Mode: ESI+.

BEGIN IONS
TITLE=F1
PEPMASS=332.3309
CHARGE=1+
58.0650 39 C3H8N+
60.0442 2
69.0699 3
72.0807 6 C4H10N+
74.0600 6
86.0963 33 C5H12N+
91.0541 100 C7H7+
91.9861 1
142.1221 1
173.1280 3
187.1437 4
219.1333 3
240.2685 24 C16H34N+ (C7H8 lost)
332.3306 43 C23H42N+ (precursor)
END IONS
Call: Benzyl-dimethyl-tetradecylammonium, CCCCCCCCCCCCCC[N+](C)(C)Cc1ccccc1 or a close isomer (C23H42N, [M]+). Likely class: Benzene and substituted derivatives. Retention 5.5 min. CE 50.
Structure candidates for C23H42N [M]+, most likely first: Benzyl-dimethyl-tetradecylammonium, CCCCCCCCCCCCCC[N+](C)(C)Cc1ccccc1 (0.93); not listed (0.07)

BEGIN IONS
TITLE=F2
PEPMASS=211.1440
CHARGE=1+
55.0542 14 C4H7+ (C7H12N2O2 lost)
67.0544 11 C5H7+ (C6H12N2O2 lost)
69.0700 10 C5H9+ (C6H10N2O2 lost)
70.0650 72 C4H8N+ (C7H11NO2 lost)
72.0806 100 C4H10N+ (C7H9NO2 lost)
82.0651 31 C5H8N+ (C6H11NO2 lost)
84.0807 65 C5H10N+ (C6H9NO2 lost)
85.0396 42 C3H5N2O+ (C8H14O lost)
86.0966 8 C5H12N+ (C6H7NO2 lost)
98.0597 29 C5H8NO+ (C6H11NO lost)
99.0915 74 C5H11N2+ (C6H8O2 lost)
112.0757 32 C6H10NO+ (C5H9NO lost)
113.0340 18 C4H5N2O2+ (C7H14 lost)
127.0865 73 C6H11N2O+ (C5H8O lost)
138.1276 35 C9H16N+ (C2H3NO2 lost)
156.0893 7
183.1490 44 C10H19N2O+ (CO lost)
211.1447 74 C11H19N2O2+ (precursor)
END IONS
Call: Likely formula C11H18N2O2 ([M+H]+, ion C11H19N2O2+). Likely class: Carboxylic acids and derivatives. Retention 5.5 min. CE 50.

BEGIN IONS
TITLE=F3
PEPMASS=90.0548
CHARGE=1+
44.0494 100 C2H6N+ (CH2O2 lost)
72.0807 3
73.8908 2
87.8814 2
90.0549 3 C3H8NO2+ (precursor)
END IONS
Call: The ion is C3H8NO2+. May be an in-source fragment. Retention 5.5 min. CE 50.

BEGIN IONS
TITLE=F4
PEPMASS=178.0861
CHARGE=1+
79.9503 2
132.0439 6 C8H6NO+ (C2H6O lost)
134.0962 3 C9H12N+ (CO2 lost)
150.0916 2 C9H12NO+ (CO lost)
168.0658 3
178.0861 100 C10H12NO2+ (precursor)
END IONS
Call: The ion is C10H12NO2+. May be an in-source fragment. Retention 5.5 min. CE 50.

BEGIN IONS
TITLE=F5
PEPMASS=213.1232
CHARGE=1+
58.0650 3
68.0495 2
70.0650 100 C4H8N+ (C6H9NO3 lost)
72.0808 10 C4H10N+ (C6H7NO3 lost)
86.0966 12 C5H12N+ (C5H5NO3 lost)
116.0704 12 C5H10NO2+ (C5H7NO lost)
121.0758 17 C7H9N2+ (C3H8O3 lost)
122.0843 3
135.0914 21 C8H11N2+ (C2H6O3 lost)
139.0510 3
139.1237 3
149.1070 6 C9H13N2+ (CH2O2 + H2O lost)
165.1022 4
167.1185 3
177.1026 7 C10H13N2O+ (2 H2O lost)
195.1126 7 C10H15N2O2+ (H2O lost)
196.1170 2
213.1234 28 C10H17N2O3+ (precursor)
END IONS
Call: The ion is C10H17N2O3+. Likely class: Carboxylic acids and derivatives. May be an in-source fragment. Retention 5.5 min. CE 50.

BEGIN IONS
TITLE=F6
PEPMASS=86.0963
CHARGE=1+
41.0385 24 C3H5+ (C2H7N lost)
42.0337 2
43.0541 5 C3H7+ (C2H5N lost)
44.0494 85 C2H6N+ (C3H6 lost)
56.0494 1
57.0572 12
58.0650 5 C3H8N+ (C2H4 lost)
67.0541 1
69.0698 63 C5H9+ (NH3 lost)
86.0963 100 C5H12N+ (precursor)
END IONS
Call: The ion is C5H12N+. May be an in-source fragment. Retention 5.5 min. CE 50.

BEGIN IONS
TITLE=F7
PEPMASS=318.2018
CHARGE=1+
55.0543 7 C4H7+
56.0493 2
60.0443 39 C2H6NO+
72.0807 100 C4H10N+
74.0599 4
86.0962 28 C5H12N+
87.0552 15 C3H7N2O+
95.1251 2
98.9773 2
101.0715 2
114.0914 16 C6H12NO+
128.1073 2
132.1021 3
142.1651 2
159.1126 90 C7H15N2O2+ (C7H13NO3 lost)
173.1281 24 C8H17N2O2+ (C6H11NO3 lost)
176.1688 2
187.1086 4
END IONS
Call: Likely formula C14H27N3O5 ([M+H]+, ion C14H28N3O5+). Likely class: Carboxylic acids and derivatives. Retention 5.5 min. CE 50.
Structure candidates for C14H27N3O5 [M+H]+, most likely first: Ser-Val-Leu, CC(C)CC(NC(=O)C(NC(=O)C(N)CO)C(C)C)C(=O)O (0.12); Ser-Leu-Val, CC(C)CC(NC(=O)C(N)CO)C(=O)NC(C(=O)O)C(C)C (0.06); Ser-Val-Ile, CCC(C)C(NC(=O)C(NC(=O)C(N)CO)C(C)C)C(=O)O (0.04); not listed (0.78)

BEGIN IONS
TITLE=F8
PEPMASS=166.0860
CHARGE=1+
79.0541 2 C6H7+ (C3H5NO2 lost)
80.0493 1
91.0542 1 C7H7+ (C2H5NO2 lost)
93.0697 3 C7H9+ (C2H3NO2 lost)
103.0541 13 C8H7+ (CH5NO2 lost)
107.0490 3 C7H7O+ (C2H5NO lost)
120.0806 100 C8H10N+ (CH2O2 lost)
131.0492 2 C9H7O+ (H2O + NH3 lost)
166.0863 1 C9H12NO2+ (precursor)
END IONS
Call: Neutral formula C9H11NO2 ([M+H]+); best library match Phenylalanine, SMILES NC(Cc1ccccc1)C(=O)O. Belongs to Organic acids and derivatives > Carboxylic acids and derivatives. Retention 5.5 min. CE 50.

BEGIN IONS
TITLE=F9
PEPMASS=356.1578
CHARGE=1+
86.0964 100 C5H12N+
98.0965 39 C6H12N+
112.0767 27
184.8581 22
197.1294 50 C10H22KO+ (C4H5N3O4 lost)
204.2372 23
END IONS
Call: Likely formula C14H27N3O5 ([M+K]+, ion C14H27KN3O5+). Another ion of the same compound would help confirm this. Retention 5.5 min. CE 50.

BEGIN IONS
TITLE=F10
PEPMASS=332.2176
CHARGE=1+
56.0496 1
58.0650 39 C3H8N+
60.0443 3
69.0696 2
72.0807 5 C4H10N+
74.0600 6 C3H8NO+
86.0964 30 C5H12N+
91.0541 100 C7H7+
118.0858 1
142.1225 2
173.1291 4
187.1435 4 C9H19N2O2+ (C6H11NO3 lost)
215.1368 1
219.1334 3
240.2686 24
END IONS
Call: Likely formula C15H29N3O5 ([M+H]+, ion C15H30N3O5+). Retention 5.5 min. CE 50.
Structure candidates for C15H29N3O5 [M+H]+, most likely first: Ile-Thr-Val, CCC(C)C(N)C(=O)NC(C(=O)NC(C(=O)O)C(C)C)C(C)O (0.50); Leu-Thr-Val, CC(C)CC(N)C(=O)NC(C(=O)NC(C(=O)O)C(C)C)C(C)O (0.08); not listed (0.42)

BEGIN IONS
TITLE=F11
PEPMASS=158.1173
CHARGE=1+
40.9610 10
41.0386 10 C3H5+ (C5H11NO2 lost)
43.0541 11 C3H7+ (C5H9NO2 lost)
44.0494 57 C2H6N+ (C6H10O2 lost)
53.0688 6
55.0541 10 C4H7+ (C4H9NO2 lost)
56.0494 72 C3H6N+ (C5H10O2 lost)
69.0657 8
69.0698 46 C5H9+ (C3H7NO2 lost)
70.0651 29 C4H8N+ (C4H8O2 lost)
86.0960 16 C5H12N+ (C3H4O2 lost)
102.0547 7 C4H8NO2+ (C4H8 lost)
112.1120 100 C7H14N+ (CH2O2 lost)
158.1174 34 C8H16NO2+ (precursor)
END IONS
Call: Likely formula C8H15NO2 ([M+H]+, ion C8H16NO2+). Likely class: Carboxylic acids and derivatives. Retention 5.5 min. CE 50.
Structure candidates for C8H15NO2 [M+H]+, most likely first: 2-(ethenylamino)-4-methylpentanoic acid, C=CNC(CC(C)C)C(=O)O (0.15); 2-methyl-4-(2-methylpropyl)-1,3-oxazolidin-5-one, CC(C)CC1NC(C)OC1=O (0.09); 2-(pentylideneamino)propanoic acid, CCCCC=NC(C)C(=O)O (0.06); C=CNC(C(=O)O)C(C)CC (in silico) (0.05); not listed (0.65)

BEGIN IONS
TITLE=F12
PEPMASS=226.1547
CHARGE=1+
70.0650 38 C4H8N+ (C7H12N2O2 lost)
84.0807 25 C5H10N+ (C6H10N2O2 lost)
97.0760 1
98.0602 2
112.0757 4
125.0708 58 C6H9N2O+ (C5H11NO lost)
129.1015 1
136.1123 2
153.0660 3
154.0737 14 C7H10N2O2+•
181.1333 9 C10H17N2O+ (CH3NO lost)
209.1284 100 C11H17N2O2+ (NH3 lost)
226.1548 22 C11H20N3O2+ (precursor)
END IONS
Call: The ion is C11H20N3O2+. Likely class: Carboxylic acids and derivatives. Retention 5.5 min. CE 50.

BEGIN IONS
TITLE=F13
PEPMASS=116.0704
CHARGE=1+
60.0555 1
70.0650 100 C4H8N+ (CH2O2 lost)
72.0555 1
98.0712 5
116.0705 20 C5H10NO2+ (precursor)
END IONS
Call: The ion is C5H10NO2+. Likely class: Carboxylic acids and derivatives. May be an in-source fragment. Retention 5.5 min. CE 50.

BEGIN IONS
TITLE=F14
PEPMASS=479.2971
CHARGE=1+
70.0650 30 C4H8N+
83.0603 4 C4H7N2+
86.0963 6 C5H12N+
93.0447 2
95.0602 12 C5H7N2+
97.9968 1
108.0558 2
110.0712 100 C5H8N3+
138.0661 4
140.0230 1
149.1090 1
166.0605 2
178.1337 26 C10H16N3+
206.1290 3
223.1554 38 C11H19N4O+
229.1546 11 C11H21N2O3+
251.1505 24 C12H19N4O2+
END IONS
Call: The ion is C23H39N6O5+. Likely class: Polypeptides. Retention 5.6 min. CE 50.

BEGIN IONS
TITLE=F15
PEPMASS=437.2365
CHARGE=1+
70.0650 10 C4H8N+
195.0737 56 C7H12N2NaO3+
248.1369 14 C11H19N3NaO2+ (C8H15NO4 lost)
294.1424 100 C12H21N3NaO4+ (C7H13NO2 lost)
338.1704 19 C16H24N3O5+ (C3H10NNaO lost)
393.2107 65 C17H30N4NaO5+ (C2H4O lost)
437.2392 28 C19H34N4NaO6+ (precursor)
END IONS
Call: Likely formula C19H34N4O6 ([M+Na]+, ion C19H34N4NaO6+). Likely class: Polypeptides. Retention 5.6 min. CE 50.
Structure candidates for C19H34N4O6 [M+Na]+, most likely first: CC(C)C(NC(=O)C(NC(=O)C1CCCN1C(=O)C(N)C(C)O)C(C)C)C(=O)O (in silico) (0.12); CC(C)C(N)C(=O)N1CCCC1C(=O)NC(C(=O)NC(C(=O)O)C(C)C)C(C)O (in silico) (0.04); not listed (0.84)

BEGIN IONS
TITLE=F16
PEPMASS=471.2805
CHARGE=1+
58.9849 3
69.0792 4
70.0650 100 C4H8N+
86.0964 35 C5H12N+
98.0597 4 C5H8NO+
131.0949 3
183.1487 25 C10H19N2O+
211.1446 15 C11H19N2O2+
211.2638 3
226.1532 3
261.1451 3 C11H21N2O5+
330.3784 3
358.1984 8
END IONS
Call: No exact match. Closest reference: diprotin A, CCC(C)C(N)C(=O)N1CCCC1C(=O)NC(C(=O)O)C(C)CC ([M+H]+ 342.2387), shifted by +129.0426 (+C5H7NO3). (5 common, 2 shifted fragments) Formula C22H38N4O7, [M+H]+. Treat the relationship as a lead only. Retention 5.6 min. CE 50.

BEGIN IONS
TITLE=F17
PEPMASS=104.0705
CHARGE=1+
45.0335 18 C2H5O+ (C2H5NO lost)
56.0494 100 C3H6N+ (CH4O2 lost)
58.0651 22 C3H8N+ (CH2O2 lost)
60.0808 22 C3H10N+ (CO2 lost)
61.0105 95
69.0332 11 C4H5O+ (H2O + NH3 lost)
86.0597 9 C4H8NO+ (H2O lost)
87.0440 26 C4H7O2+ (NH3 lost)
104.0706 7 C4H10NO2+ (precursor)
END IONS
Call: Likely formula C4H9NO2 ([M+H]+, ion C4H10NO2+). Retention 5.6 min. CE 50.

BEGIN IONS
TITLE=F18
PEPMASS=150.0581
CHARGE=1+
44.9794 2
56.0494 100 C3H6N+ (C2H6O2S lost)
61.0106 60 C2H5S+ (C3H7NO2 lost)
74.0235 7 C2H4NO2+ (C3H8S lost)
74.0601 5 C3H8NO+ (C2H4OS lost)
84.0441 2 C4H6NO+ (CH6OS lost)
85.0283 2 C4H5O2+ (CH7NS lost)
85.8994 2
87.0262 11 C4H7S+ (CH5NO2 lost)
102.0548 13 C4H8NO2+ (CH4S lost)
104.0526 35 C4H10NS+ (CH2O2 lost)
133.0316 20 C5H9O2S+ (NH3 lost)
150.0583 2 C5H12NO2S+ (precursor)
END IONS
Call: [M+H]+, C5H11NO2S, CSCCC(N)C(=O)O, Methionine [level 2] Isomers are not excluded. Class: Organic acids and derivatives / Carboxylic acids and derivatives. Retention 5.6 min. CE 50.

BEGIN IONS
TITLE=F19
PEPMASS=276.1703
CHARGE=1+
84.0807 100 C5H10N+ (C10H12N2O2 lost)
85.0841 10
91.0541 95 C7H7+ (C8H15N3O2 lost)
112.0759 16 C6H10NO+ (C9H12N2O lost)
113.0348 9 C4H5N2O2+ (C11H17N lost)
120.0806 63 C8H10N+ (C7H12N2O2 lost)
129.1027 8 C6H13N2O+ (C9H9NO lost)
175.0870 28 C10H11N2O+ (C5H11NO lost)
186.1280 16 C13H16N+ (C2H6N2O2 lost)
203.0822 7 C11H11N2O2+ (C4H11N lost)
231.1486 14 C14H19N2O+ (CH3NO lost)
259.1451 68
276.1726 9 C15H22N3O2+ (precursor)
END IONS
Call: Likely formula C15H21N3O2 ([M+H]+, ion C15H22N3O2+). Likely class: Carboxylic acids and derivatives. Retention 5.6 min. CE 50.
Structure candidates for C15H21N3O2 [M+H]+, most likely first: 3-(4-aminobutyl)-6-benzylpiperazine-2,5-dione, NCCCCC1NC(=O)C(Cc2ccccc2)NC1=O (0.17); CC(C)(N)CC1NC(=O)C(Cc2ccccc2)NC1=O (in silico) (0.05); not listed (0.78)

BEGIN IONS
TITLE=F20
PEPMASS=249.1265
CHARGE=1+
55.0541 16 C4H7+ (C6H14N2O3S lost)
56.0494 4 C3H6N+ (C7H15NO3S lost)
61.0106 2
72.0807 100 C4H10N+ valine immonium
104.0527 5 C4H10NS+ (C6H11NO3 lost)
133.0317 4 C5H9O2S+ (piece *C(CCSC)C(=O)O)
150.0583 9 C5H12NO2S+ (piece *NC(CCSC)C(=O)O)
END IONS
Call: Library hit: CSCCC(NC(=O)C(N)C(C)C)C(=O)O; C10H20N2O3S; [M+H]+. Compound class: Organic acids and derivatives / Carboxylic acids and derivatives. Retention 5.6 min. CE 50.

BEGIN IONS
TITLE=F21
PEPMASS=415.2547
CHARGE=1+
55.0541 3
56.0494 2
70.0650 100 C4H8N+
72.0807 36 C4H10N+
74.0599 12 C3H8NO+
98.0601 1
127.0866 2
153.1019 2
155.0818 2
169.1334 16 C9H17N2O+
171.1127 15 C8H15N2O2+
197.1285 8 C10H17N2O2+
199.1076 9 C9H15N2O3+
217.1549 2
298.1761 2
314.2083 4
END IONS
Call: Likely formula C19H34N4O6 ([M+H]+, ion C19H35N4O6+). Likely class: Polypeptides. Retention 5.6 min. CE 50.
Structure candidates for C19H34N4O6 [M+H]+, most likely first: CC(C)C(NC(=O)C(NC(=O)C1CCCN1C(=O)C(N)C(C)O)C(C)C)C(=O)O (in silico) (0.21); not listed (0.79)

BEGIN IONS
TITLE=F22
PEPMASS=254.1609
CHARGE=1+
70.0650 36 C4H8N+ (C7H12N4O2 lost)
82.0652 2
97.0760 9 C5H9N2+ (C6H11N3O2 lost)
98.0600 35 C5H8NO+ (C6H12N4O lost)
112.0866 3
122.0963 7 C8H12N+ (C3H8N4O2 lost)
125.0708 30 C6H9N2O+ (C5H11N3O lost)
154.0736 1
164.1181 1
166.1340 9 C9H16N3+ (C2H4N2O2 lost)
167.1178 50 C9H15N2O+ (C2H5N3O lost)
177.1014 1
194.1287 53 C10H16N3O+ (CH4N2O lost)
195.1127 100 C10H15N2O2+ (CH5N3 lost)
212.1391 2
220.1082 5
237.1348 6 C11H17N4O2+ (NH3 lost)
254.1612 52 C11H20N5O2+ (precursor)
END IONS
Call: The ion is C11H20N5O2+. Likely class: Carboxylic acids and derivatives. Retention 5.6 min. CE 50.

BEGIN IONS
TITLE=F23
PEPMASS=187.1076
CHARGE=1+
43.9090 5
55.0543 7 C4H7+ (C4H8N2O3 lost)
60.0443 46 C2H6NO+ (C6H9NO2 lost)
70.0650 54 C4H8N+ (C4H7NO3 lost)
72.0807 100 C4H10N+ (C4H5NO3 lost)
73.0399 5 C2H5N2O+ (C6H10O2 lost)
86.0963 7 C5H12N+ (C3H3NO3 lost)
87.0554 7 C3H7N2O+ (C5H8O2 lost)
114.0911 9 C6H12NO+ (C2H3NO2 lost)
159.1126 10 C7H15N2O2+ (CO lost)
END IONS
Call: The ion is C8H15N2O3+. Likely class: Carboxylic acids and derivatives. Retention 5.6 min. CE 50.

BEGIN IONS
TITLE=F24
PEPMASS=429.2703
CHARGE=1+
70.0650 100 C4H8N+
72.0808 14 C4H10N+
84.0810 5 C5H10N+
86.0963 25 C5H12N+
98.0604 5 C5H8NO+
117.0506 3
131.9277 3
139.0481 4
169.1335 5 C9H17N2O+
183.1490 18 C10H19N2O+
197.1278 9 C10H17N2O2+
211.1446 7 C11H19N2O2+
END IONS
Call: Likely formula C20H36N4O6 ([M+H]+, ion C20H37N4O6+). Likely class: Polypeptides. Retention 5.6 min. CE 50.
Structure candidates for C20H36N4O6 [M+H]+, most likely first: CCC(C)C(NC(=O)C1CCCN1C(=O)C(N)C(C)C)C(=O)NC(C(=O)O)C(C)O (in silico) (0.08); CC(C)CC(NC(=O)C1CCCN1C(=O)C(N)C(C)C)C(=O)NC(C(=O)O)C(C)O (in silico) (0.04); not listed (0.88)

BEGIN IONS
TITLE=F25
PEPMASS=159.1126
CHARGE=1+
42.0336 3
44.0494 7 C2H6N+ (C5H9NO2 lost)
55.0541 8 C4H7+ (C3H8N2O2 lost)
56.0497 4
57.0699 9 C4H9+ (C3H6N2O2 lost)
60.0443 20 C2H6NO+ (C5H9NO lost)
70.0290 4 C3H4NO+ (C4H11NO lost)
70.0650 100 C4H8N+ (C3H7NO2 lost)
72.0806 31 C4H10N+ (C3H5NO2 lost)
86.0964 22 C5H12N+ (C2H3NO2 lost)
87.0549 18 C3H7N2O+ (C4H8O lost)
94.0651 8 C6H8N+ (CH7NO2 lost)
96.0809 12 C6H10N+ (CH5NO2 lost)
113.0708 37 C5H9N2O+ (C2H6O lost)
113.1156 5
114.0550 8 C5H8NO2+ (C2H7N lost)
114.0911 39 C6H12NO+ (CH3NO lost)
115.0862 4 C5H11N2O+ (C2H4O lost)
END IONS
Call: The ion is C7H15N2O2+. Retention 5.6 min. CE 50.

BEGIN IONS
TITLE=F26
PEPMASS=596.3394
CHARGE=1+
70.0650 100 C4H8N+
72.0807 6 C4H10N+
86.0965 4 C5H12N+
118.0861 12 C5H12NO2+
127.0865 34 C6H11N2O+
155.0817 24 C7H11N2O2+
169.1343 8 C9H17N2O+
181.1347 2
183.1500 4
197.1278 4 C10H17N2O2+
222.1607 2
226.1552 3
254.1493 3
272.1600 4 C12H22N3O4+
329.1828 3
358.6689 2
379.2350 2
507.6771 2
END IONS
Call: Likely formula C27H45N7O8 ([M+H]+, ion C27H46N7O8+). Likely class: Polypeptides. Retention 5.6 min. CE 50.
Structure candidates for C27H45N7O8 [M+H]+, most likely first: CC(C)CC(NC(=O)C1CCCN1C(=O)CN)C(=O)NCC(=O)N1CCCC1C(=O)NC(C(=O)NCC(=O)O)C(C)C (in silico) (0.10); not listed (0.90)

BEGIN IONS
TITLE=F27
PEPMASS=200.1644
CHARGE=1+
56.0495 13 C3H6N+ (C8H16O2 lost)
69.0698 60 C5H9+ (C6H13NO2 lost)
71.0855 30 C5H11+ (C6H11NO2 lost)
76.9863 9
84.0810 13 C5H10N+ (C6H12O2 lost)
86.0962 78 C5H12N+ (C6H10O2 lost)
88.0395 9 C3H6NO2+ (C8H16 lost)
96.0441 21 C5H6NO+ (C6H16O lost)
98.0966 12 C6H12N+ (C5H10O2 lost)
99.0553 10
154.1586 100 C10H20N+ (CH2O2 lost)
200.1637 25 C11H22NO2+ (precursor)
END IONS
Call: Likely formula C11H21NO2 ([M+H]+, ion C11H22NO2+). Retention 5.6 min. CE 50.

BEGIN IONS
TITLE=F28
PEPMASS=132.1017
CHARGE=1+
41.0385 1
44.0494 10 C2H6N+ (C4H8O2 lost)
57.0571 1
69.0698 12 C5H9+ (CH5NO2 lost)
86.0963 100 C5H12N+ (CH2O2 lost)
132.1019 3 C6H14NO2+ (precursor)
END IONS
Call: The ion is C6H14NO2+. Likely class: Carboxylic acids and derivatives. May be an in-source fragment. Retention 5.6 min. CE 50.

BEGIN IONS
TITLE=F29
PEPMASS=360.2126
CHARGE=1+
55.0541 2
69.0698 4
70.0651 3
72.0808 17 C4H10N+
74.0235 7 C2H4NO2+
84.0444 5 C4H6NO+
86.0963 100 C5H12N+
102.0549 3
132.1017 4
138.0910 3
155.1189 4
156.1015 2
183.1131 3
184.0964 2
185.1651 2
197.1298 2
201.1232 28 C9H17N2O3+ (C7H13NO3 lost)
215.1384 2
END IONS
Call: Likely formula C16H29N3O6 ([M+H]+, ion C16H30N3O6+). Retention 5.6 min. CE 50.

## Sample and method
Instrument: Thermo Orbitrap Exploris 240
Run type: pooled QC
Sample: material: Bacterial cells
Study: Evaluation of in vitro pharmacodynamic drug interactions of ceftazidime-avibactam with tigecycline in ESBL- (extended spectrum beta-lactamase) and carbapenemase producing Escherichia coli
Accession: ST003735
